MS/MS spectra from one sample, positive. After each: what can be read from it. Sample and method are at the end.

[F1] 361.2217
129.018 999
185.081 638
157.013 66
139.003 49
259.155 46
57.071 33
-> Peaks explained: 185.081 C9H13O4+, 157.013 C6H5O5+, 129.018 C5H5O4+. Level 2: Tributyl citrate | C18H32O7 | [M+H]+ | CCCCOC(=O)CC(O)(CC(=O)OCCCC)C(=O)OCCCC. Eluted at 21.3 min. CE 30.

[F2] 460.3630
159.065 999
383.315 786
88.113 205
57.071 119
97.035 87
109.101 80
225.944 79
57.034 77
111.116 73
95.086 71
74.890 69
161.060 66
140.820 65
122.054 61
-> Peaks explained: 159.065 C7H11O4+, 109.101 C8H13+, 57.071 C4H9+. Ion formula C25H50NO6+; adduct and structure open. (p = 0.97). Eluted at 21.3 min. CE 30.

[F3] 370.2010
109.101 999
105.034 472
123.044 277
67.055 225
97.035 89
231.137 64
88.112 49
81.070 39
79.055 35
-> Fragment formulas: 123.044 C7H7O2+, 109.101 C8H13+, 105.034 C7H5O+, 67.055 C5H7+. Ion formula C22H28NO4+; adduct and structure open. (p = 1.00). Eluted at 21.5 min. CE 30.

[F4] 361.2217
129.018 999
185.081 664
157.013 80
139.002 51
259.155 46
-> Fragments: 185.081 C9H13O4+, 157.013 C6H5O5+, 129.018 C5H5O4+. Tributyl citrate, C18H32O7, [M+H]+, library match (level 2). SMILES CCCCOC(=O)C(O)(CC(=O)OCCCC)CC(=O)OCCCC. Eluted at 21.5 min. CE 30.

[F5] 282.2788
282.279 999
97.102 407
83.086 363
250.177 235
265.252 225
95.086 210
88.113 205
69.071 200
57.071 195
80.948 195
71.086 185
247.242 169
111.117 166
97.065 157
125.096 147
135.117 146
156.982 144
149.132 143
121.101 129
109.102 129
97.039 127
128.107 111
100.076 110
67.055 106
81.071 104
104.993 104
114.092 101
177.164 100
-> Assigned ions: 97.102 C7H13+, 95.086 C7H11+, 88.113 C5H14N+, 83.086 C6H11+, 69.071 C5H9+, 57.071 C4H9+. Ion formula C18H36NO+; adduct and structure open. (p = 0.99). Eluted at 21.6 min. CE 30.

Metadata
Sample origin: Mus musculus
Mass spectrometer: Thermo Q Exactive Plus Orbitrap
Sample: time: 48 hours after transfection; method: positive ionization, reversed phase lipidomics; strain: N2A Piezo1 knockout cell line; material: Neuro2A cells; chromatography: Reversed phase; Agilent InfinityLab Poroshell 120 EC-C18 (100 x 3mm,2.7um)
Study: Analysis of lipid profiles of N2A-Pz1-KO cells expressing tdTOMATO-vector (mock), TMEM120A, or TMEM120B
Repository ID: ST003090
